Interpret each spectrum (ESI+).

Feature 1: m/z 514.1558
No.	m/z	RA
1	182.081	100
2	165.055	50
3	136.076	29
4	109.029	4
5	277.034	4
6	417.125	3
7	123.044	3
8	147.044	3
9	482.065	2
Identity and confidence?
Best ion formula, uncertain: C22H28NO13+. This ion alone may not settle the call. Estimated probability 0.69. RT 1.9 min.
Fragment ions: 136.076 C8H10NO+; 165.055 C9H9O3+; 182.081 C9H12NO3+

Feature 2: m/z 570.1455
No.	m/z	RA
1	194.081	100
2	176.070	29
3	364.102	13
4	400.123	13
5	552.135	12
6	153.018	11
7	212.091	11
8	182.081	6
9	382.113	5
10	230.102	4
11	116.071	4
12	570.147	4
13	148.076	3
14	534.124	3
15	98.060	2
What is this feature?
Level 4: C24H28NO15+. RT 1.9 min.
Fragment ions: 153.018 C7H5O4+; 176.070 C10H10NO2+; 182.081 C9H12NO3+; 194.081 C10H12NO3+; 212.091 C10H14NO4+; 230.102 C10H16NO5+; 364.102 C17H18NO8+; 382.113 C17H20NO9+ loss of C7H8O6; 400.123 C17H22NO10+ loss of C7H6O5; 552.135 C24H26NO14+ loss of H2O; 570.147 C24H28NO15+ (precursor)

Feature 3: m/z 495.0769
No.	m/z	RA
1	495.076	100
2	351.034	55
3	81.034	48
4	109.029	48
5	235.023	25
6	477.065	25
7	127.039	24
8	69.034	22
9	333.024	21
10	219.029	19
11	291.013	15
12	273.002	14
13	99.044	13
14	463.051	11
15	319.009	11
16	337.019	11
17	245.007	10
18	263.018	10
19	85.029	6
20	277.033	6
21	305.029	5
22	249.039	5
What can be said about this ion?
The ion is C21H19O14+. Estimated probability 0.98. RT 1.9 min.
Fragment ions: 69.034 C4H5O+; 81.034 C5H5O+; 85.029 C4H5O2+; 99.044 C5H7O2+; 109.029 C6H5O2+; 219.029 C11H7O5+; 235.023 C11H7O6+; 249.039 C12H9O6+; 263.018 C12H7O7+; 277.033 C13H9O7+; 291.013 C13H7O8+; 305.029 C14H9O8+ loss of C7H10O6; 333.024 C15H9O9+ loss of C6H10O5; 337.019 C14H9O10+ loss of C7H10O4; 351.034 C15H11O10+ loss of C6H8O4; 463.051 C20H15O13+ loss of CH4O; 477.065 C21H17O13+ loss of H2O; 495.076 C21H19O14+ (precursor)

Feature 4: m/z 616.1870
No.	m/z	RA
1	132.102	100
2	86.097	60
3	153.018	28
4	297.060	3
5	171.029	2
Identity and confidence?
Precursor ion composition C26H34NO16+; no structure assigned. RT 1.9 min.
Fragment ions: 153.018 C7H5O4+

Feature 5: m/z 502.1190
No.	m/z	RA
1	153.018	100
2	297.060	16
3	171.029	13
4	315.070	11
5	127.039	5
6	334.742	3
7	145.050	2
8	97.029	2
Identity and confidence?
Putatively [3,4,5-trihydroxy-6-(3,4,5-trihydroxybenzoyl)oxyoxan-2-yl]methyl 3,4,5-trihydroxybenzoate (C20H20O14, [M+NH4]+): O=C(OCC1OC(OC(=O)c2cc(O)c(O)c(O)c2)C(O)C(O)C1O)c1cc(O)c(O)c(O)c1 Stereochemistry is not determined. Belongs to Phenylpropanoids and polyketides > Tannins. RT 2.0 min.
Fragment ions: 97.029 C5H5O2+; 145.050 C6H9O4+; 153.018 C7H5O4+; 171.029 C7H7O5+; 297.060 C13H13O8+; 315.070 C13H15O9+ loss of C7H9NO5

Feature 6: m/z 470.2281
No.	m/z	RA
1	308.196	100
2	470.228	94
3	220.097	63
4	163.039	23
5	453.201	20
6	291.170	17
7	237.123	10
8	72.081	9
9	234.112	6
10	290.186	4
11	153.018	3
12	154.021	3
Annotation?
The ion is C25H32N3O6+. Estimated probability 1.00. RT 2.0 min.
Fragment ions: 72.081 C4H10N+; 163.039 C9H7O3+; 220.097 C12H14NO3+; 234.112 C13H16NO3+; 237.123 C12H17N2O3+; 291.170 C16H23N2O3+ loss of C9H9NO3; 308.196 C16H26N3O3+ loss of C9H6O3; 453.201 C25H29N2O6+ loss of NH3; 470.228 C25H32N3O6+ (precursor)

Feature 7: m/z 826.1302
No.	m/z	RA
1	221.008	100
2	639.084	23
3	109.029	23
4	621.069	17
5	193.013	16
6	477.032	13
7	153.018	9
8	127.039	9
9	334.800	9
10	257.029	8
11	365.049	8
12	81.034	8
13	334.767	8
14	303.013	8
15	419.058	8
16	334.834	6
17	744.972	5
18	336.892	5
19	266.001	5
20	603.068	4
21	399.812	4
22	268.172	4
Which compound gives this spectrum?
Ion C33H32NO24+, likely [M+NH4]+ of C33H28O24; structure open. Likely class: Tannins. Estimated probability 0.95. RT 2.1 min.
Fragment ions: 81.034 C5H5O+; 109.029 C6H5O2+; 153.018 C7H5O4+; 193.013 C9H5O5+; 257.029 C10H9O8+; 365.049 C16H13O10+; 603.068 C19H23O22+; 621.069 C18H23NO23+•; 639.084 C26H23O19+ loss of C7H9NO5

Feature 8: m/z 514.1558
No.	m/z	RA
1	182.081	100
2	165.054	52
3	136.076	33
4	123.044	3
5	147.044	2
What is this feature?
Level 4: C22H28NO13+. RT 2.3 min.
Fragment ions: 165.054 C9H9O3+; 182.081 C9H12NO3+

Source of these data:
Sample origin: Ricinus communis
Mass spectrometer: Orbitrap Fusion
Sample: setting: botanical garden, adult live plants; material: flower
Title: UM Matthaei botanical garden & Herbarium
